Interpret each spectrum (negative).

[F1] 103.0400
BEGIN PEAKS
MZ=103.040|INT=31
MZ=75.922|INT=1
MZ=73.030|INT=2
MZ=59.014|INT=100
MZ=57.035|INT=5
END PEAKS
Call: The ion is C4H7O3-. tR 172 s. CE 40.
Fragment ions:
  57.035 C3H5O- loss of CH2O2
  59.014 C2H3O2- loss of C2H4O
  103.040 C4H7O3- (precursor)

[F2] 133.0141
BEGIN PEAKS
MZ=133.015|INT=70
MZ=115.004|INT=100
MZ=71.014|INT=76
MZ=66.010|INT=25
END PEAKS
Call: The ion is C4H5O5-. tR 173 s. CE 40.
Fragment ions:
  71.014 C3H3O2- loss of CH2O3
  115.004 C4H3O4- loss of H2O
  133.015 C4H5O5- (precursor)

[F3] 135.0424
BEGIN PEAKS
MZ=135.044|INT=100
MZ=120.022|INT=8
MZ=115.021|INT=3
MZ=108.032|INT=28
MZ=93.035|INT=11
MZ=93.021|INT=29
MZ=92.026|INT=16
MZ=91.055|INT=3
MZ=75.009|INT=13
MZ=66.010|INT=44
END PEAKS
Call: Ion C4H3N6-, likely [M-H]- of C4H4N6; structure open. tR 173 s. CE 40.

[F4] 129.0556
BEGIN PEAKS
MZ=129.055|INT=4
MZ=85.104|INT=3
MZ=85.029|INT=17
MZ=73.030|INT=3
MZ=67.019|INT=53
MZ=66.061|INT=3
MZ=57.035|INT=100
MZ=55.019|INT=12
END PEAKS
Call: The ion is C6H9O3-. tR 175 s. CE 30.
Fragment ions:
  55.019 C3H3O- loss of C3H6O2
  57.035 C3H5O- loss of C3H4O2
  67.019 C4H3O- loss of C2H6O2
  85.029 C4H5O2- loss of C2H4O
  129.055 C6H9O3- (precursor)

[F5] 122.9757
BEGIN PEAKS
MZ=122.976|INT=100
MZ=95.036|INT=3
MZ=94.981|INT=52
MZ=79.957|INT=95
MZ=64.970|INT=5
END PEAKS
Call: The ion is C2H3O4S-. Class: Organic sulfonic acids and derivatives. tR 175 s. CE 40.
Fragment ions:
  64.970 HO2S- loss of C2H2O2
  94.981 CH3O3S- loss of CO
  122.976 C2H3O4S- (precursor)

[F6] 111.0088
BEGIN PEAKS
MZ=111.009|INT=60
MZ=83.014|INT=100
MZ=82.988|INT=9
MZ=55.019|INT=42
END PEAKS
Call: Ion C5H3O3-, likely [M-H]- of C5H4O3; structure open. tR 175 s. CE 30.
Structure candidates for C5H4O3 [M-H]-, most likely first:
  3-hydroxy-2H-pyran-2-one, O=c1occcc1O, p=0.25
  4-hydroxyfuran-3-carbaldehyde, O=Cc1cocc1O, p=0.09
  3-Hydroxy-4H-pyran-4-one, O=c1ccocc1O, p=0.07
  something else, p=0.59
Fragment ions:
  55.019 C3H3O- loss of C2O2
  83.014 C4H3O2- loss of CO
  111.009 C5H3O3- (precursor)

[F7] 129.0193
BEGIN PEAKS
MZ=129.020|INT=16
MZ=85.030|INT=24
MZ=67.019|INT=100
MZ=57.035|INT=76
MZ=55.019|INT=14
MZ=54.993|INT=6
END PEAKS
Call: The ion is C5H5O4-. tR 175 s. CE 50.
Fragment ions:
  55.019 C3H3O- loss of C2H2O3
  57.035 C3H5O- loss of C2O3
  67.019 C4H3O- loss of CH2O3
  85.030 C4H5O2- loss of CO2
  129.020 C5H5O4- (precursor)

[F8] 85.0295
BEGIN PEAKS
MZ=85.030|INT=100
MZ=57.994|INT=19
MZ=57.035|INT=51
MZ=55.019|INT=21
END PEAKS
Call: Ion C4H5O2-, likely [M-H]- of C4H6O2; structure open. tR 176 s. CE 10.
Structure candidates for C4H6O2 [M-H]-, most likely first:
  Methacrylic acid, C=C(C)C(=O)O, p=0.32
  Crotonic acid, CC=CC(=O)O, p=0.14
  something else, p=0.54
Fragment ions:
  55.019 C3H3O- loss of CH2O
  57.035 C3H5O- loss of CO
  85.030 C4H5O2- (precursor)

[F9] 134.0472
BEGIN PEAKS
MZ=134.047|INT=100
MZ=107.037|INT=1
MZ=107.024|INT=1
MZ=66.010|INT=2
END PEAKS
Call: The ion is C5H4N5-. tR 177 s. CE 10.
Fragment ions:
  107.037 C4H3N4- loss of HCN
  134.047 C5H4N5- (precursor)

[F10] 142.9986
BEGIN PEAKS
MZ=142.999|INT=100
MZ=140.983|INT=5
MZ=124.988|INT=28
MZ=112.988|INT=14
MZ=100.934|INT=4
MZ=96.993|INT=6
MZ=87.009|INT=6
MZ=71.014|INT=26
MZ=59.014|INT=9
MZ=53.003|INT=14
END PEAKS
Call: The ion is C5H3O5-. tR 177 s. CE 40.
Fragment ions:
  53.003 C3HO- loss of C2H2O4
  59.014 C2H3O2- loss of C3O3
  71.014 C3H3O2- loss of C2O3
  87.009 C3H3O3- loss of C2O2
  96.993 C4HO3- loss of CH2O2
  112.988 C4HO4- loss of CH2O
  142.999 C5H3O5- (precursor)

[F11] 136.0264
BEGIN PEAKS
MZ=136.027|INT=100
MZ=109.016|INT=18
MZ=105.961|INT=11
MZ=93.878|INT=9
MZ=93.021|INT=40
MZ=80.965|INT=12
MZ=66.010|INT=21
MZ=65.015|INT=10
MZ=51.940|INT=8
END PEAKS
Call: The ion is C4H2N5O-. tR 177 s. CE 40.
Fragment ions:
  65.015 C3HN2- loss of CHN3O
  136.027 C4H2N5O- (precursor)

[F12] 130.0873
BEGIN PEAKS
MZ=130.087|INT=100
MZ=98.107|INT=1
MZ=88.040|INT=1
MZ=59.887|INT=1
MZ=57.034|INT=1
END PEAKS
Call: The ion is C6H12NO2-. tR 178 s. CE 20.
Fragment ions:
  57.034 C3H5O- loss of C3H7NO
  88.040 C3H6NO2- loss of C3H6
  130.087 C6H12NO2- (precursor)

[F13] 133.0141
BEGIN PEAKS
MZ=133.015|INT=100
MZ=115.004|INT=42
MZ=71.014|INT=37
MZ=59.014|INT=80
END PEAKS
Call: The ion is C4H5O5-. tR 179 s. CE 40.
Fragment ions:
  59.014 C2H3O2- loss of C2H2O3
  71.014 C3H3O2- loss of CH2O3
  115.004 C4H3O4- loss of H2O
  133.015 C4H5O5- (precursor)

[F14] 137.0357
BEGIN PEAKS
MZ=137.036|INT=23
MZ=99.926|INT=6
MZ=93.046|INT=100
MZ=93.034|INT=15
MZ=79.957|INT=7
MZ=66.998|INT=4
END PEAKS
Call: The ion is C6H5N2O2-. tR 179 s. CE 40.
Fragment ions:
  93.046 C5H5N2- loss of CO2
  137.036 C6H5N2O2- (precursor)

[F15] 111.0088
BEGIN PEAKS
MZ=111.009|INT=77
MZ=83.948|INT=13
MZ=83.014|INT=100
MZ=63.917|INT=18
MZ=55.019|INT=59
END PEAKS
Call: Ion C5H3O3-, likely [M-H]- of C5H4O3; structure open. tR 180 s. CE 30.
Structure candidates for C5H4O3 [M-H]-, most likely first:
  3-hydroxy-2H-pyran-2-one, O=c1occcc1O, p=0.25
  3-Hydroxy-4H-pyran-4-one, O=c1ccocc1O, p=0.11
  3-hydroxyfuran-2-carbaldehyde, O=Cc1occc1O, p=0.05
  5-hydroxyfuran-2-carbaldehyde, O=Cc1ccc(O)o1, p=0.03
  something else, p=0.56
Fragment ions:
  55.019 C3H3O- loss of C2O2
  83.014 C4H3O2- loss of CO
  111.009 C5H3O3- (precursor)

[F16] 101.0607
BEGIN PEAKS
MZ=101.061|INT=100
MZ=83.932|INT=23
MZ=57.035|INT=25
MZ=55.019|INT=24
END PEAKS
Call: The ion is C5H9O2-. tR 180 s. CE 50.
Structure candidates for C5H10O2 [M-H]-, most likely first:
  isovalerate, CC(C)CC(=O)O, p=0.06
  2-methylbutanoate, CCC(C)C(=O)O, p=0.06
  something else, p=0.88
Fragment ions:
  55.019 C3H3O- loss of C2H6O
  57.035 C3H5O- loss of C2H4O
  101.061 C5H9O2- (precursor)

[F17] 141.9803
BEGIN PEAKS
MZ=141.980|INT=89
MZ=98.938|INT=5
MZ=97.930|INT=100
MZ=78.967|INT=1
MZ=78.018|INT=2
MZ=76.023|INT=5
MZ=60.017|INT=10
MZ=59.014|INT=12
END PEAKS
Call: Not annotated. tR 180 s. CE 40.

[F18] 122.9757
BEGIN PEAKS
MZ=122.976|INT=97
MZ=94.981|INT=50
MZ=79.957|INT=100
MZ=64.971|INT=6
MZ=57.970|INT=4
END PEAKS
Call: The ion is C2H3O4S-. Class: Organic sulfonic acids and derivatives. tR 180 s. CE 40.
Fragment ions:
  64.971 HO2S- loss of C2H2O2
  94.981 CH3O3S- loss of CO
  122.976 C2H3O4S- (precursor)

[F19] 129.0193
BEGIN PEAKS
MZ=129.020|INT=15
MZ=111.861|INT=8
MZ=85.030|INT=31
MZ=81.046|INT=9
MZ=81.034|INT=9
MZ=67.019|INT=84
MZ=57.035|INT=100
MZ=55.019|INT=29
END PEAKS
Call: The ion is C5H5O4-. tR 181 s. CE 50.
Fragment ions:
  55.019 C3H3O- loss of C2H2O3
  57.035 C3H5O- loss of C2O3
  67.019 C4H3O- loss of CH2O3
  85.030 C4H5O2- loss of CO2
  129.020 C5H5O4- (precursor)

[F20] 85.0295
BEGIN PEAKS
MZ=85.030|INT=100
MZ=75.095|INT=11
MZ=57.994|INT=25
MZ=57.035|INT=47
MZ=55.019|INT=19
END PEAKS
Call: Ion C4H5O2-, likely [M-H]- of C4H6O2; structure open. tR 181 s. CE 10.
Structure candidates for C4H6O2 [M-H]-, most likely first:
  Methacrylic acid, C=C(C)C(=O)O, p=0.32
  Crotonic acid, CC=CC(=O)O, p=0.14
  something else, p=0.54
Fragment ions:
  55.019 C3H3O- loss of CH2O
  57.035 C3H5O- loss of CO
  85.030 C4H5O2- (precursor)

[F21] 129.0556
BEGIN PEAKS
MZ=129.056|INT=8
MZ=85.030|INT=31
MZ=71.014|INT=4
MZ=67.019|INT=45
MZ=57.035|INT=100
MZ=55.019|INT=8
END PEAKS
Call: The ion is C6H9O3-. tR 181 s. CE 30.
Fragment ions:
  55.019 C3H3O- loss of C3H6O2
  57.035 C3H5O- loss of C3H4O2
  67.019 C4H3O- loss of C2H6O2
  85.030 C4H5O2- loss of C2H4O
  129.056 C6H9O3- (precursor)

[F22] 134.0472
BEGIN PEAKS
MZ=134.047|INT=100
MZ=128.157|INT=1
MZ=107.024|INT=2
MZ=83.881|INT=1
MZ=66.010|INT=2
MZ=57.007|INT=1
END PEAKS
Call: The ion is C5H4N5-. tR 182 s. CE 10.

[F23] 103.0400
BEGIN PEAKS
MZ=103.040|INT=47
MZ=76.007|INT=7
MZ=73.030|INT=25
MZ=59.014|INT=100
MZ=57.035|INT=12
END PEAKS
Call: The ion is C4H7O3-. tR 183 s. CE 40.
Fragment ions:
  57.035 C3H5O- loss of CH2O2
  59.014 C2H3O2- loss of C2H4O
  73.030 C3H5O2- loss of CH2O
  103.040 C4H7O3- (precursor)

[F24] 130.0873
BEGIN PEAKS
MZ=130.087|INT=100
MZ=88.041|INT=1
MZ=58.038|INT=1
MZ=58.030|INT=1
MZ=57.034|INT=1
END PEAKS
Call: The ion is C6H12NO2-. Class: Carboxylic acids and derivatives. tR 184 s. CE 20.
Fragment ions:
  57.034 C3H5O- loss of C3H7NO
  58.030 C2H4NO- loss of C4H8O
  88.041 C3H6NO2- loss of C3H6
  130.087 C6H12NO2- (precursor)

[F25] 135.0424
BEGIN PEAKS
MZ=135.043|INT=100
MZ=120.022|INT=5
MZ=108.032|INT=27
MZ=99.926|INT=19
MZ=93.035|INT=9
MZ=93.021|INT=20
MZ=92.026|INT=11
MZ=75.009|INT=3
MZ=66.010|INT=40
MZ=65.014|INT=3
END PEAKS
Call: Ion C4H3N6-, likely [M-H]- of C4H4N6; structure open. tR 184 s. CE 40.

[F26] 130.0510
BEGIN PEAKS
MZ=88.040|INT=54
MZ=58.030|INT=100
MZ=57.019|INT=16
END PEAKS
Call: The ion is C5H8NO3-. tR 185 s. CE 40.
Fragment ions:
  58.030 C2H4NO- loss of C3H4O2
  88.040 C3H6NO2- loss of C2H2O

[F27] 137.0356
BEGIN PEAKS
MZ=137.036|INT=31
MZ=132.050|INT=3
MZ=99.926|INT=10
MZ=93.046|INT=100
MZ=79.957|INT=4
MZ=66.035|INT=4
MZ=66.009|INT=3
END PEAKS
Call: The ion is C6H5N2O2-. tR 185 s. CE 40.
Fragment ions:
  93.046 C5H5N2- loss of CO2
  137.036 C6H5N2O2- (precursor)

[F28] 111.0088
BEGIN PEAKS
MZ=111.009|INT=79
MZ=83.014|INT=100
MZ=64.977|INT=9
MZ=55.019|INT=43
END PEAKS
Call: Ion C5H3O3-, likely [M-H]- of C5H4O3; structure open. tR 186 s. CE 30.
Structure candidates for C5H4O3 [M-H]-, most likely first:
  3-hydroxy-2H-pyran-2-one, O=c1occcc1O, p=0.25
  3-Hydroxy-4H-pyran-4-one, O=c1ccocc1O, p=0.07
  3-hydroxyfuran-2-carbaldehyde, O=Cc1occc1O, p=0.04
  5-hydroxyfuran-2-carbaldehyde, O=Cc1ccc(O)o1, p=0.03
  something else, p=0.61
Fragment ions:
  55.019 C3H3O- loss of C2O2
  83.014 C4H3O2- loss of CO
  111.009 C5H3O3- (precursor)

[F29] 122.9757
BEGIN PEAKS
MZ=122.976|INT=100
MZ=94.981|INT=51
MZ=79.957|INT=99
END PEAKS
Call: The ion is C2H3O4S-. tR 186 s. CE 40.
Fragment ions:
  94.981 CH3O3S- loss of CO
  122.976 C2H3O4S- (precursor)

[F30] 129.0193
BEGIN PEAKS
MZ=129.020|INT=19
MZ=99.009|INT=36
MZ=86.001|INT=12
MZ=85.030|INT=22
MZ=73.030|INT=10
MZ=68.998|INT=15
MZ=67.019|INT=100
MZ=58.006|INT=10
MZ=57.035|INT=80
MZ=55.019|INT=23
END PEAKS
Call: The ion is C5H5O4-. tR 186 s. CE 50.
Fragment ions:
  55.019 C3H3O- loss of C2H2O3
  57.035 C3H5O- loss of C2O3
  67.019 C4H3O- loss of CH2O3
  68.998 C3HO2- loss of C2H4O2
  73.030 C3H5O2- loss of C2O2
  85.030 C4H5O2- loss of CO2
  99.009 C4H3O3- loss of CH2O
  129.020 C5H5O4- (precursor)

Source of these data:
Instrument: Thermo Orbitrap Exploris 120
Run type: pooled QC
Run details: material: Colon; chromatography: HILIC; Premier ZHILIC column (2.1 × 100 mm, 1.7 μm)
Data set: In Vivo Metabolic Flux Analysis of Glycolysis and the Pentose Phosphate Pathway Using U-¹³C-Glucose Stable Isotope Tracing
